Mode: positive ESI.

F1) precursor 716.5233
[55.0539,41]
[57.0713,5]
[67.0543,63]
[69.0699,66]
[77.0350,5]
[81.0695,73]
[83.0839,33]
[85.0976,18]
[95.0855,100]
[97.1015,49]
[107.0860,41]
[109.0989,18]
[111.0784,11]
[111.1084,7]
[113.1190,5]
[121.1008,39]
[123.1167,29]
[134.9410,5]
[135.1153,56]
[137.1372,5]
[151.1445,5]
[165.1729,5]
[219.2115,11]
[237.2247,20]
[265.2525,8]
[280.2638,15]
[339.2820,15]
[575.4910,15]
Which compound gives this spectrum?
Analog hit: PE 34:1 | [M+H]+ | delta -2.0157 | -H2. Ion C39H75NO8P+, neutral C39H74NO8P. Likely change: two fewer hydrogens (one more ring or double bond). The link is tentative. Retention 29.0 min.
Fragment ions: 280.2638 C18H34NO+; 265.2525 C18H33O+; 135.1153 C10H15+; 123.1167 C9H15+; 121.1008 C9H13+; 107.0860 C8H11+; 97.1015 C7H13+; 95.0855 C7H11+; 81.0695 C6H9+; 69.0699 C5H9+; 67.0543 C5H7+; 55.0539 C4H7+

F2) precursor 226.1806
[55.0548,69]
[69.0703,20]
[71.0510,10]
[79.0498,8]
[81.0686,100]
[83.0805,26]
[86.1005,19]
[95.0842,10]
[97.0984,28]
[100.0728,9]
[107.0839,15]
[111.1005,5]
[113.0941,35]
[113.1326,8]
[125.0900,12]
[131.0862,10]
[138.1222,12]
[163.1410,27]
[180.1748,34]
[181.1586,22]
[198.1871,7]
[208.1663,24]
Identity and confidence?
The ion is C13H24NO2+. Retention 27.3 min.
Fragment ions: 181.1586 C12H21O+ (CH3NO lost); 180.1748 C12H22N+ (CH2O2 lost); 131.0862 C10H11+ (C3H13NO2 lost); 113.1326 C8H17+; 95.0842 C7H11+; 81.0686 C6H9+; 69.0703 C5H9+; 55.0548 C4H7+

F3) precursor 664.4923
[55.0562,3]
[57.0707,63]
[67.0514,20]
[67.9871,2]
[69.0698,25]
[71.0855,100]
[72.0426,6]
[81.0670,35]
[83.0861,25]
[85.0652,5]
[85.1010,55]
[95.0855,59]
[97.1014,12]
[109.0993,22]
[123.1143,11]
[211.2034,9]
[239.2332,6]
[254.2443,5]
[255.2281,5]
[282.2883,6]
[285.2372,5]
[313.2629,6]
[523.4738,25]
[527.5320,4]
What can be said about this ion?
The ion is C35H71NO8P+. Class: Glycerophospholipids. Retention 27.2 min.
Fragment ions: 523.4738 C33H63O4+; 97.1014 C7H13+; 95.0855 C7H11+; 85.1010 C6H13+; 85.0652 C5H9O+; 83.0861 C6H11+; 71.0855 C5H11+; 69.0698 C5H9+; 57.0707 C4H9+

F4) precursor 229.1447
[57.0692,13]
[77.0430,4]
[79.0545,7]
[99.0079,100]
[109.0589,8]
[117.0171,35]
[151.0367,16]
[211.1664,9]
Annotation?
Likely formula C12H20O4 ([M+H]+, ion C12H21O4+). Retention 26.2 min.
Fragment ions: 117.0171 C4H5O4+; 99.0079 C4H3O3+; 79.0545 C6H7+; 57.0692 C4H9+
Chance of each structure for C12H20O4 [M+H]+: bis(2-methylpropyl) (E)-but-2-enedioate, CC(C)COC(=O)C=CC(=O)OCC(C)C (30%); Dibutyl maleate, CCCCOC(=O)C=CC(=O)OCCCC (29%); bis(2-methylpropyl) 2-methylidenepropanedioate, C=C(C(=O)OCC(C)C)C(=O)OCC(C)C (5%); something else (36%)

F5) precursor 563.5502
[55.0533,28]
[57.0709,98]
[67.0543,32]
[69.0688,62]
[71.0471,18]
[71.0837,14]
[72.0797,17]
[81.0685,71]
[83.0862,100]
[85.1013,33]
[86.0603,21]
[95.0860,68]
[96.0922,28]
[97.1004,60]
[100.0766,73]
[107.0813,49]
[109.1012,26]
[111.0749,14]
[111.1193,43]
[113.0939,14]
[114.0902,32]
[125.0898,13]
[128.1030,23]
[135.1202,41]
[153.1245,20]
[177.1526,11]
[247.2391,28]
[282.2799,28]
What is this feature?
The ion is C36H71N2O2+. Retention 29.0 min.
Fragment ions: 282.2799 C18H36NO+; 247.2391 C13H31N2O2+; 114.0902 C6H12NO+; 109.1012 C8H13+; 107.0813 C3H11N2O2+; 100.0766 C5H10NO+; 97.1004 C7H13+; 95.0860 C7H11+; 86.0603 C4H8NO+; 85.1013 C6H13+; 83.0862 C6H11+; 81.0685 C6H9+; 72.0797 C4H10N+; 69.0688 C5H9+; 67.0543 C5H7+; 57.0709 C4H9+; 55.0533 C4H7+

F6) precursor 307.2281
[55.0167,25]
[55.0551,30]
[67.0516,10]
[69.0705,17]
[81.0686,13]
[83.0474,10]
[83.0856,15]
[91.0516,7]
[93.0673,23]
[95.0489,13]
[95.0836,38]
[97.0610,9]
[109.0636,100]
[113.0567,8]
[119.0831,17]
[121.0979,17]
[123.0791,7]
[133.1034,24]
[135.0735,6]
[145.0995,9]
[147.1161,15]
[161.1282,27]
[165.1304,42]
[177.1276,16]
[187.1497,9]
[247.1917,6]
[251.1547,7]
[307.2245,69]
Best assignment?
The ion is C19H31O3+. Retention 26.5 min.
Fragment ions: 307.2245 C19H31O3+ (precursor); 177.1276 C12H17O+; 147.1161 C11H15+; 123.0791 C8H11O+; 109.0636 C7H9O+; 95.0489 C6H7O+; 83.0856 C6H11+; 81.0686 C6H9+; 69.0705 C5H9+; 55.0551 C4H7+; 55.0167 C3H3O+

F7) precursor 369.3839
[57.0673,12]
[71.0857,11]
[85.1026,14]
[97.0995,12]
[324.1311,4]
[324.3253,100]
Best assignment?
Likely formula C23H48N2O ([M+H]+, ion C23H49N2O+). Retention 30.1 min.
Fragment ions: 324.3253 C21H42NO+ (C2H7N lost); 71.0857 C5H11+
Chance of each structure for C23H48N2O [M+H]+: Stearamidopropyl dimethylamine, CCCCCCCCCCCCCCCCCC(=O)NCCCN(C)C (32%); N-[3-(dimethylamino)propyl]-16-methylheptadecanamide, CC(C)CCCCCCCCCCCCCCC(=O)NCCCN(C)C (3%); something else (65%)

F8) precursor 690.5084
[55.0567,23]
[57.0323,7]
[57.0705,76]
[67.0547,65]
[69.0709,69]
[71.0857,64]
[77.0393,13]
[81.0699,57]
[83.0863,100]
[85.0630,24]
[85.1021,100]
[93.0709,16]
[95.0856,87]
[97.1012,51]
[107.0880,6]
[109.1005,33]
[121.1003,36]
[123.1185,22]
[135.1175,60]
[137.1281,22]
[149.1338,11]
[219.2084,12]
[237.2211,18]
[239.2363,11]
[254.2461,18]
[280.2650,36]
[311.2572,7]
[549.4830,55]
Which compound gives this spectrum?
phosphatidylethanolamine; PE 32:1; C37H72NO8P; [M+H]+. Retention 28.4 min.
Fragment ions: 549.4830 C35H65O4+; 311.2572 C19H35O3+; 254.2461 C16H32NO+; 239.2363 C16H31O+; 237.2211 C16H29O+; 135.1175 C10H15+; 121.1003 C9H13+; 109.1005 C8H13+; 97.1012 C7H13+; 95.0856 C7H11+; 85.1021 C6H13+; 83.0863 C6H11+; 81.0699 C6H9+; 77.0393 C6H5+; 71.0857 C5H11+; 69.0709 C5H9+; 67.0547 C5H7+; 57.0705 C4H9+; 57.0323 C3H5O+

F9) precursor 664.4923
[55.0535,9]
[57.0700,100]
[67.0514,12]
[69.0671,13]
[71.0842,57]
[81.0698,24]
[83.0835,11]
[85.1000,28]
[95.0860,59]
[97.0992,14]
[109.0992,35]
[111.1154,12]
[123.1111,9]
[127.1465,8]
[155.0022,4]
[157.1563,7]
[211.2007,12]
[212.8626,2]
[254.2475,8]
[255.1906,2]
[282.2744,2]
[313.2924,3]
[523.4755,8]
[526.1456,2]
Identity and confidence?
The ion is C35H71NO8P+. Class: Glycerophospholipids. Retention 28.1 min.
Fragment ions: 254.2475 C16H32NO+; 111.1154 C8H15+; 95.0860 C7H11+; 85.1000 C6H13+; 81.0698 C6H9+; 71.0842 C5H11+; 57.0700 C4H9+; 55.0535 C4H7+

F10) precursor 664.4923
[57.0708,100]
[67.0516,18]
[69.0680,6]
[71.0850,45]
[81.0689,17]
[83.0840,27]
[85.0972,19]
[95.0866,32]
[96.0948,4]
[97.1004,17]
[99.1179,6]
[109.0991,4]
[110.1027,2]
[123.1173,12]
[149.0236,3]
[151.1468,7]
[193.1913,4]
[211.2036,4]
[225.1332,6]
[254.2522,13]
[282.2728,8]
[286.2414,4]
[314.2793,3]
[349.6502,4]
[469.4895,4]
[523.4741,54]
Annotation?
Lipid: PE 30:0 (C35H70NO8P, [M+H]+). Retention 29.4 min.
Fragment ions: 523.4741 C33H63O4+; 151.1468 C11H19+; 123.1173 C9H15+; 97.1004 C7H13+; 81.0689 C6H9+; 71.0850 C5H11+; 57.0708 C4H9+

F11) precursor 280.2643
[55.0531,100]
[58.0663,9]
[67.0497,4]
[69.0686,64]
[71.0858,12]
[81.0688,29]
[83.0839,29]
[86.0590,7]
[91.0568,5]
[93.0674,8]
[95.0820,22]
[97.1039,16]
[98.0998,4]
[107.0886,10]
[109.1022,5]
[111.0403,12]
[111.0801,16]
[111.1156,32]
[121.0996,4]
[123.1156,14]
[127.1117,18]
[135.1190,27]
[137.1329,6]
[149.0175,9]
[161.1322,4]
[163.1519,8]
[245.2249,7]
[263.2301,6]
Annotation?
The ion is C18H34NO+. Retention 28.4 min.
Fragment ions: 245.2249 C18H29+ (H2O + NH3 lost); 137.1329 C10H17+; 127.1117 C8H15O+; 123.1156 C9H15+; 111.1156 C8H15+; 111.0801 C7H11O+; 86.0590 C4H8NO+; 81.0688 C6H9+; 71.0858 C5H11+; 69.0686 C5H9+; 55.0531 C4H7+

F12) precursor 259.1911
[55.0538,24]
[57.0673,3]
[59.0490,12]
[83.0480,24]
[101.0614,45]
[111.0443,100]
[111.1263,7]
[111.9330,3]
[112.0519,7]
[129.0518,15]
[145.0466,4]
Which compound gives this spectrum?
Likely formula C14H26O4 ([M+H]+, ion C14H27O4+). Retention 27.1 min.
Fragment ions: 111.0443 C6H7O2+; 83.0480 C5H7O+; 59.0490 C3H7O+; 55.0538 C4H7+
Chance of each structure for C14H26O4 [M+H]+: Diisobutyl adipate, CC(C)COC(=O)CCCCC(=O)OCC(C)C (30%); dibutyladipate, CCCCOC(=O)CCCCC(=O)OCCCC (10%); something else (60%)

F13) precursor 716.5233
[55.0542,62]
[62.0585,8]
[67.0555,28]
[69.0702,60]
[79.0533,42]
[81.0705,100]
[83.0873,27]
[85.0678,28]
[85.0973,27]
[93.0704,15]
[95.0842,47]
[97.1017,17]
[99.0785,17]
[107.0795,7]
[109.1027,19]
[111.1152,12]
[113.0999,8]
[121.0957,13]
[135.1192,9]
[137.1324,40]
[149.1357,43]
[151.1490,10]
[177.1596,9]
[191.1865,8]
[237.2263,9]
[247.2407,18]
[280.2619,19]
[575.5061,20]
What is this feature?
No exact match. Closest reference: PE 34:1 ([M+H]+ 718.5381), shifted by -2.0157 (-H2). So [M+H]+ of C39H74NO8P. Reads as two fewer hydrogens (one more ring or double bond). The formula is firmer than the structure. Retention 29.4 min.
Fragment ions: 575.5061 C37H67O4+; 280.2619 C18H34NO+; 247.2407 C18H31+; 137.1324 C10H17+; 97.1017 C7H13+; 95.0842 C7H11+; 93.0704 C7H9+; 81.0705 C6H9+; 79.0533 C6H7+; 69.0702 C5H9+; 55.0542 C4H7+

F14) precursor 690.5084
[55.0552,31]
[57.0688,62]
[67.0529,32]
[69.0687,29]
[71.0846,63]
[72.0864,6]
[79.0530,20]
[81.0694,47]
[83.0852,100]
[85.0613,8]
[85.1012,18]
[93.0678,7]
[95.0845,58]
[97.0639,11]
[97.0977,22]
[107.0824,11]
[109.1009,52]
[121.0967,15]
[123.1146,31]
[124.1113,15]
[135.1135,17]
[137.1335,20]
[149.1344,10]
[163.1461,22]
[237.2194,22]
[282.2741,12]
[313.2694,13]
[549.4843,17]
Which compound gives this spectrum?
[M+H]+ of PE 32:1, C37H72NO8P. Retention 26.6 min.
Fragment ions: 549.4843 C35H65O4+; 237.2194 C16H29O+; 124.1113 C8H14N+; 109.1009 C8H13+; 97.0639 C6H9O+; 95.0845 C7H11+; 85.1012 C6H13+; 83.0852 C6H11+; 81.0694 C6H9+; 79.0530 C6H7+; 71.0846 C5H11+; 69.0687 C5H9+; 67.0529 C5H7+; 57.0688 C4H9+; 55.0552 C4H7+

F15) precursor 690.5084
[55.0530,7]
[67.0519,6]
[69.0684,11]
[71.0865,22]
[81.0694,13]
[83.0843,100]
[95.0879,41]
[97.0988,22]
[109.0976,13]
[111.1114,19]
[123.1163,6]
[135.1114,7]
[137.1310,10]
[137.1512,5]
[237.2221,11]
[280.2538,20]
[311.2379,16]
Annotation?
The ion is C37H73NO8P+. Retention 30.9 min.
Fragment ions: 311.2379 C22H31O+; 237.2221 C16H29O+; 137.1310 C10H17+; 123.1163 C9H15+; 83.0843 C6H11+; 81.0694 C6H9+; 71.0865 C5H11+; 55.0530 C4H7+

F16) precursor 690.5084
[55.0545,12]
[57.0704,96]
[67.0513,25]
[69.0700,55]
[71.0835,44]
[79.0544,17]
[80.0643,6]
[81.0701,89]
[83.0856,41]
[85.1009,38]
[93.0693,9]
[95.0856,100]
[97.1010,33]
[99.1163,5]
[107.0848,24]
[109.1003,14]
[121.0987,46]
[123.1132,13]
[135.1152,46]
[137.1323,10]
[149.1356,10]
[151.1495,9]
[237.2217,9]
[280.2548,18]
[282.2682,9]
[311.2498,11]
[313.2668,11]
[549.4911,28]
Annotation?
The ion is C37H73NO8P+. Retention 29.0 min.
Fragment ions: 237.2217 C16H29O+; 137.1323 C10H17+; 109.1003 C8H13+; 107.0848 C8H11+; 99.1163 C7H15+; 97.1010 C7H13+; 95.0856 C7H11+; 93.0693 C7H9+; 85.1009 C6H13+; 83.0856 C6H11+; 81.0701 C6H9+; 79.0544 C6H7+; 69.0700 C5H9+; 57.0704 C4H9+; 55.0545 C4H7+

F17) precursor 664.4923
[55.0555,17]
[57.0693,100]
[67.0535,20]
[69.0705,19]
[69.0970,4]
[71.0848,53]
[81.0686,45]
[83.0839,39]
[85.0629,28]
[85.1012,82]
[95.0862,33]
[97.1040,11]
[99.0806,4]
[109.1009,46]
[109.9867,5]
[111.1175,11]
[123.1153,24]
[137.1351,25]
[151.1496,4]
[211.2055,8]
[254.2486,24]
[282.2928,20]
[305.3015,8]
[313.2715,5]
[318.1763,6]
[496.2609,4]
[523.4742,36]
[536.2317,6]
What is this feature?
PE 30:0, C35H70NO8P, [M+H]+; phosphatidylethanolamine by its class-specific fragments. Retention 26.3 min.
Fragment ions: 523.4742 C33H63O4+; 313.2715 C19H37O3+; 254.2486 C16H32NO+; 211.2055 C14H27O+; 123.1153 C9H15+; 111.1175 C8H15+; 109.9867 C4NO3+; 109.1009 C8H13+; 95.0862 C7H11+; 85.1012 C6H13+; 81.0686 C6H9+; 71.0848 C5H11+; 69.0705 C5H9+; 67.0535 C5H7+; 57.0693 C4H9+

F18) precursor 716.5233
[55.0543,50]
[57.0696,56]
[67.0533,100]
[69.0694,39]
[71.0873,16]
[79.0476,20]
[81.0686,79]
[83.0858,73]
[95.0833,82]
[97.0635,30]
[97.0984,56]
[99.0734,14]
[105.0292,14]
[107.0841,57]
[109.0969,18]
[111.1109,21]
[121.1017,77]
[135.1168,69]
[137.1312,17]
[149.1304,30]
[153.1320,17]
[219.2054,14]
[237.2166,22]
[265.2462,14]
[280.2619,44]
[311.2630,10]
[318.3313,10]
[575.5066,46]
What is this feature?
PE 34:2, C39H74NO8P, [M+H]+; phosphatidylethanolamine by its class-specific fragments. Retention 27.0 min.
Fragment ions: 280.2619 C18H34NO+; 137.1312 C10H17+; 135.1168 C10H15+; 121.1017 C9H13+; 107.0841 C8H11+; 97.0635 C6H9O+; 83.0858 C6H11+; 81.0686 C6H9+; 69.0694 C5H9+; 67.0533 C5H7+; 57.0696 C4H9+; 55.0543 C4H7+

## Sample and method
Species: Vibrio cholerae
Acquired on: 6530A Q-TOF LC/MS
Sample: strain: O1 El Tor A1552 smooth variant; medium: Lysogeny Broth
Dataset: Vibrio cholerae in planktonic and biofilm growth modes exposed to Ag nanoparticles
Repository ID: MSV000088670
